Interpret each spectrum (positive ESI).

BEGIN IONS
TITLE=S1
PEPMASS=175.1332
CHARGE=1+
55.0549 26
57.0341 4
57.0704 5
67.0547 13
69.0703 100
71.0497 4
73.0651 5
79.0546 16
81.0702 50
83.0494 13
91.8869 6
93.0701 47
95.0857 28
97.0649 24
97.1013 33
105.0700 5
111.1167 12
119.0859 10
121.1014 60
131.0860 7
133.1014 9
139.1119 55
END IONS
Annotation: Ion C9H19O3+, likely [M+H]+ of C9H18O3; structure open. (p = 0.98). Elutes at 426 s.
Structure candidates for C9H18O3 [M+H]+, most likely first: 11% 9-Hydroxynonanoic acid, O=C(O)CCCCCCCCO; 4% Nonanoic acid, 3-hydroxy-, (S)-, CCCCCCC(O)CC(=O)O; 85% other
Peak assignments: 55.0549 = C4H7+; 57.0341 = C3H5O+; 57.0704 = C4H9+; 67.0547 = C5H7+; 69.0703 = C5H9+; 73.0651 = C4H9O+; 79.0546 = C6H7+ (loss of C3H12O3); 81.0702 = C6H9+ (loss of C3H10O3); 83.0494 = C5H7O+ (loss of C4H12O2); 93.0701 = C7H9+ (loss of C2H10O3); 95.0857 = C7H11+ (loss of C2H8O3); 97.0649 = C6H9O+ (loss of C3H10O2); 97.1013 = C7H13+ (loss of C2H6O3); 105.0700 = C8H9+ (loss of CH10O3); 111.1167 = C8H15+ (loss of CH2O2 + H2O); 121.1014 = C9H13+ (loss of 3 H2O); 139.1119 = C9H15O+ (loss of 2 H2O)

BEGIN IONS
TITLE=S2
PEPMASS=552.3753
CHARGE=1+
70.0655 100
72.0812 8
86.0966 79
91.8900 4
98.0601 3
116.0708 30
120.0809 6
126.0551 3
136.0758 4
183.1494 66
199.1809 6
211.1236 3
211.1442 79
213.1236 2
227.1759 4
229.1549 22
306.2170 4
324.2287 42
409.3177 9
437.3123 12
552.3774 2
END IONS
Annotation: Ion C28H50N5O6+, likely [M+H]+ of C28H49N5O6; structure open. (p = 0.95). Elutes at 378 s.
Structure candidates for C28H49N5O6 [M+H]+, most likely first: 22% CC(C)CC(N)C(=O)N1CCCC1C(=O)NC(CC(C)C)C(=O)N1CCCC1C(=O)NC(CC(C)C)C(=O)O; 14% CCC(C)C(N)C(=O)N1CCCC1C(=O)NC(C(=O)N1CCCC1C(=O)NC(C(=O)O)C(C)CC)C(C)CC (in silico); 64% other
Peak assignments: 70.0655 = C4H8N+; 72.0812 = C4H10N+; 86.0966 = C5H12N+; 116.0708 = C5H10NO2+; 120.0809 = C8H10N+; 136.0758 = C8H10NO+; 183.1494 = C10H19N2O+; 199.1809 = C11H23N2O+; 211.1442 = C11H19N2O2+; 229.1549 = C11H21N2O3+; 324.2287 = C17H30N3O3+; 409.3177 = C22H41N4O3+; 437.3123 = C23H41N4O4+; 552.3774 = C28H50N5O6+ precursor

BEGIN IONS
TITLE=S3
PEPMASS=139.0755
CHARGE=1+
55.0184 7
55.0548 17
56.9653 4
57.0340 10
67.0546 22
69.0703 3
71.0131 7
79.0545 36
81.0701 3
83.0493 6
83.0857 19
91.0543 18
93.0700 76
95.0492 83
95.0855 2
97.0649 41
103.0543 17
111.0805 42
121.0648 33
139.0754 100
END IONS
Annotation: Composition C8H11O2+; not identified further. (p = 1.00). Elutes at 414 s.
Peak assignments: 55.0184 = C3H3O+ (loss of C5H8O); 55.0548 = C4H7+ (loss of C4H4O2); 57.0340 = C3H5O+ (loss of C5H6O); 67.0546 = C5H7+ (loss of C3H4O2); 71.0131 = C3H3O2+ (loss of C5H8); 79.0545 = C6H7+ (loss of C2H4O2); 83.0493 = C5H7O+ (loss of C3H4O); 83.0857 = C6H11+ (loss of C2O2); 91.0543 = C7H7+ (loss of CH4O2); 93.0700 = C7H9+ (loss of CH2O2); 95.0492 = C6H7O+ (loss of C2H4O); 97.0649 = C6H9O+ (loss of C2H2O); 103.0543 = C8H7+ (loss of 2 H2O); 111.0805 = C7H11O+ (loss of CO); 121.0648 = C8H9O+ (loss of H2O); 139.0754 = C8H11O2+ precursor

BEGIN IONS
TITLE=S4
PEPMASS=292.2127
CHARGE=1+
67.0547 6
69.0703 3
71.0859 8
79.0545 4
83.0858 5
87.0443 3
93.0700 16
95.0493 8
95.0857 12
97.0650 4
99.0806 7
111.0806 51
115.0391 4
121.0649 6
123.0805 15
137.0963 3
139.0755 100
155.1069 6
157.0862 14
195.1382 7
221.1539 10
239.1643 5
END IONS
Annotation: Ion C14H30NO5+, likely [M+NH4]+ of C14H26O5; structure open. (p = 0.94). Elutes at 415 s.
Structure candidates for C14H26O5 [M+NH4]+, most likely first: 15% CCCCCC(O)C1CC(O)C(CCCC(=O)O)O1; 85% other
Peak assignments: 67.0547 = C5H7+; 71.0859 = C5H11+; 79.0545 = C6H7+; 83.0858 = C6H11+; 93.0700 = C7H9+; 95.0493 = C6H7O+; 95.0857 = C7H11+; 97.0650 = C6H9O+; 99.0806 = C6H11O+; 111.0806 = C7H11O+; 121.0649 = C8H9O+; 123.0805 = C8H11O+; 139.0755 = C8H11O2+; 155.1069 = C9H15O2+; 157.0862 = C8H13O3+; 195.1382 = C12H19O2+ (loss of C2H11NO3); 221.1539 = C14H21O2+ (loss of H9NO3); 239.1643 = C14H23O3+ (loss of 2 H2O + NH3)

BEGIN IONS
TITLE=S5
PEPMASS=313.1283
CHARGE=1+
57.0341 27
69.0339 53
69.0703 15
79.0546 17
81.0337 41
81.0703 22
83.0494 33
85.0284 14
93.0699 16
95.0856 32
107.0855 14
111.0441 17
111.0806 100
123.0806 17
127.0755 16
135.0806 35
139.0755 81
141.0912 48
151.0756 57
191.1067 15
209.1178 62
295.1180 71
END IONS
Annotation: Composition C15H21O7+; not identified further. (p = 0.99). Elutes at 406 s.
Peak assignments: 57.0341 = C3H5O+; 69.0339 = C4H5O+; 69.0703 = C5H9+; 79.0546 = C6H7+; 81.0337 = C5H5O+; 81.0703 = C6H9+; 83.0494 = C5H7O+; 85.0284 = C4H5O2+; 93.0699 = C7H9+; 95.0856 = C7H11+; 107.0855 = C8H11+; 111.0441 = C6H7O2+; 111.0806 = C7H11O+; 123.0806 = C8H11O+; 127.0755 = C7H11O2+; 135.0806 = C9H11O+; 139.0755 = C8H11O2+; 141.0912 = C8H13O2+; 151.0756 = C9H11O2+; 191.1067 = C12H15O2+; 209.1178 = C12H17O3+; 295.1180 = C15H19O6+ (loss of H2O)

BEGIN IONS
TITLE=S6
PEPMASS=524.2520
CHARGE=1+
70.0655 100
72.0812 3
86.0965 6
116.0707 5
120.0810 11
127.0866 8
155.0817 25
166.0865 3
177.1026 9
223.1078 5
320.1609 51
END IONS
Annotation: Ion C27H34N5O6+, likely [M+H]+ of C27H33N5O6; structure open. Likely class: Polypeptides. (p = 0.99). Elutes at 375 s.
Structure candidates for C27H33N5O6 [M+H]+, most likely first: 21% NCC(=O)NC(Cc1ccccc1)C(=O)N1CCCC1C(=O)NCC(=O)NC(Cc1ccccc1)C(=O)O (in silico); 79% other
Peak assignments: 70.0655 = C4H8N+; 86.0965 = C5H12N+; 116.0707 = C5H10NO2+; 120.0810 = C8H10N+; 127.0866 = C6H11N2O+; 155.0817 = C7H11N2O2+; 177.1026 = C10H13N2O+; 223.1078 = C11H15N2O3+; 320.1609 = C16H22N3O4+

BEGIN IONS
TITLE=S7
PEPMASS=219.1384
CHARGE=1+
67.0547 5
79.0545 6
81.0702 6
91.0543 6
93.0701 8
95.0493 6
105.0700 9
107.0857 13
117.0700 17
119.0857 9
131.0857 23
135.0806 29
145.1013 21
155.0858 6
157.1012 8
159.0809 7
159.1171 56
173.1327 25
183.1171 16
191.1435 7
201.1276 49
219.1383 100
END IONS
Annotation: Composition C14H19O2+; not identified further. (p = 1.00). Elutes at 379 s.
Peak assignments: 67.0547 = C5H7+; 79.0545 = C6H7+; 81.0702 = C6H9+; 91.0543 = C7H7+; 93.0701 = C7H9+; 95.0493 = C6H7O+; 105.0700 = C8H9+; 107.0857 = C8H11+; 117.0700 = C9H9+; 119.0857 = C9H11+; 131.0857 = C10H11+ (loss of C4H8O2); 135.0806 = C9H11O+ (loss of C5H8O); 145.1013 = C11H13+ (loss of C3H6O2); 155.0858 = C12H11+ (loss of C2H8O2); 157.1012 = C12H13+ (loss of C2H6O2); 159.0809 = C11H11O+ (loss of C3H8O); 159.1171 = C12H15+ (loss of C2H4O2); 173.1327 = C13H17+ (loss of CH2O2); 183.1171 = C14H15+ (loss of 2 H2O); 191.1435 = C13H19O+ (loss of CO); 201.1276 = C14H17O+ (loss of H2O); 219.1383 = C14H19O2+ precursor

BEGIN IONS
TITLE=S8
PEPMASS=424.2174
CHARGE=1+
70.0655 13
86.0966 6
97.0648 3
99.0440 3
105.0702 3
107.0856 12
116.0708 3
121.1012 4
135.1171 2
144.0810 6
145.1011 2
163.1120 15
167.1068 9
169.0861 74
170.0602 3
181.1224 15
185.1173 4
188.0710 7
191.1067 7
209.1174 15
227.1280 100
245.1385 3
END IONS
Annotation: Ion C18H34NO10+, likely [M+NH4]+ of C18H30O10; structure open. (p = 0.97). Elutes at 385 s.
Peak assignments: 107.0856 = C8H11+; 163.1120 = C11H15O+; 167.1068 = C10H15O2+; 169.0861 = C9H13O3+; 181.1224 = C11H17O2+; 188.0710 = C11H10NO2+; 191.1067 = C12H15O2+; 209.1174 = C12H17O3+; 227.1280 = C12H19O4+

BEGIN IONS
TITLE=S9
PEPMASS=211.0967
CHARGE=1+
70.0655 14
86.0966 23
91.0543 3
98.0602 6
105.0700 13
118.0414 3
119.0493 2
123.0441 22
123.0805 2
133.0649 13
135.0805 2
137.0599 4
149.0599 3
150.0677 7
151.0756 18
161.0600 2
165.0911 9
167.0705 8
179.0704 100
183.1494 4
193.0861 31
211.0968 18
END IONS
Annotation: Level 4: C11H14O4 | [M+H]+. Elutes at 348 s.
Peak assignments: 105.0700 = C8H9+; 123.0441 = C7H7O2+ (loss of C4H8O2); 133.0649 = C9H9O+ (loss of C2H6O3); 151.0756 = C9H11O2+ (loss of C2H4O2); 165.0911 = C10H13O2+ (loss of CH2O2); 167.0705 = C9H11O3+ (loss of C2H4O); 179.0704 = C10H11O3+ (loss of CH4O); 193.0861 = C11H13O3+ (loss of H2O); 211.0968 = C11H15O4+ precursor

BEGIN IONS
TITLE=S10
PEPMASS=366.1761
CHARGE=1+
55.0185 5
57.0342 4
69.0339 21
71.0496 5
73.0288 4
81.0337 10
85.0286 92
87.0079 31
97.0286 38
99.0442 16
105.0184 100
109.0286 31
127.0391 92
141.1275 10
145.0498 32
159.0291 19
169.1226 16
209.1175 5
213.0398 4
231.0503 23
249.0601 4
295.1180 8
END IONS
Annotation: Ion C15H28NO9+, likely [M+NH4]+ of C15H24O9; structure open. (p = 1.00). Elutes at 405 s.
Structure candidates for C15H24O9 [M+NH4]+, most likely first: 43% CCC=CCCOC1OC(COC(=O)CC(=O)O)C(O)C(O)C1O; 57% other
Peak assignments: 55.0185 = C3H3O+; 69.0339 = C4H5O+; 71.0496 = C4H7O+; 73.0288 = C3H5O2+; 81.0337 = C5H5O+; 85.0286 = C4H5O2+; 87.0079 = C3H3O3+; 97.0286 = C5H5O2+; 99.0442 = C5H7O2+; 105.0184 = C3H5O4+; 109.0286 = C6H5O2+; 127.0391 = C6H7O3+; 141.1275 = C9H17O+; 145.0498 = C6H9O4+; 159.0291 = C6H7O5+; 169.1226 = C10H17O2+; 209.1175 = C12H17O3+; 249.0601 = C9H13O8+; 295.1180 = C15H19O6+ (loss of H9NO3)

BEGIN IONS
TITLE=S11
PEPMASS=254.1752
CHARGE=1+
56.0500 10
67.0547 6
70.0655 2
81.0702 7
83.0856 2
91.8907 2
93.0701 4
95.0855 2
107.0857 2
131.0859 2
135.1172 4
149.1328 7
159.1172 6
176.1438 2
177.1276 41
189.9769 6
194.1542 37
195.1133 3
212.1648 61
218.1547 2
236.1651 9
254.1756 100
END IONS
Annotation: Composition C14H24NO3+; not identified further. (p = 0.99). Elutes at 410 s.
Peak assignments: 56.0500 = C3H6N+; 67.0547 = C5H7+; 81.0702 = C6H9+; 93.0701 = C7H9+; 135.1172 = C10H15+; 149.1328 = C11H17+; 159.1172 = C12H15+ (loss of C2H9NO3); 177.1276 = C12H17O+ (loss of C2H7NO2); 194.1542 = C12H20NO+ (loss of C2H4O2); 212.1648 = C12H22NO2+ (loss of C2H2O); 236.1651 = C14H22NO2+ (loss of H2O); 254.1756 = C14H24NO3+ precursor

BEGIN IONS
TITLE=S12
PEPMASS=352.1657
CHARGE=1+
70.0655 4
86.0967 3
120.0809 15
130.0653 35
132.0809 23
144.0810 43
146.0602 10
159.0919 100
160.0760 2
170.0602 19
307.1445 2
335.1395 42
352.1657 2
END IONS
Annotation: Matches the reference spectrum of Trp-Phe. Formula C20H21N3O3, ion [M+H]+, structure NC(Cc1c[nH]c2ccccc12)C(=O)NC(Cc1ccccc1)C(=O)O. (Organic acids and derivatives > Carboxylic acids and derivatives). Elutes at 351 s.
Peak assignments: 120.0809 = C8H10N+ phenylalanine immonium; 130.0653 = C9H8N+ indolylmethyl (quinolinium); 132.0809 = C9H10N+ from *Cc1c[nH]c2ccccc12; 144.0810 = C10H10N+; 146.0602 = C9H8NO+; 159.0919 = C10H11N2+ tryptophan immonium; 160.0760 = C10H10NO+; 170.0602 = C11H8NO+; 307.1445 = C19H19N2O2+ (loss of CH3NO); 335.1395 = C20H19N2O3+ (loss of NH3); 352.1657 = C20H22N3O3+ precursor

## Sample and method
Source given for the study: 818|Bacteroides thetaiotaomicron
Acquired on: Q Exactive
Method: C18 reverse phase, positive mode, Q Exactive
Time: 0 h
Treatment: Lettuce extract
Medium: PSB
Extract: C18 SPE, methanol-water (1:1)
Study: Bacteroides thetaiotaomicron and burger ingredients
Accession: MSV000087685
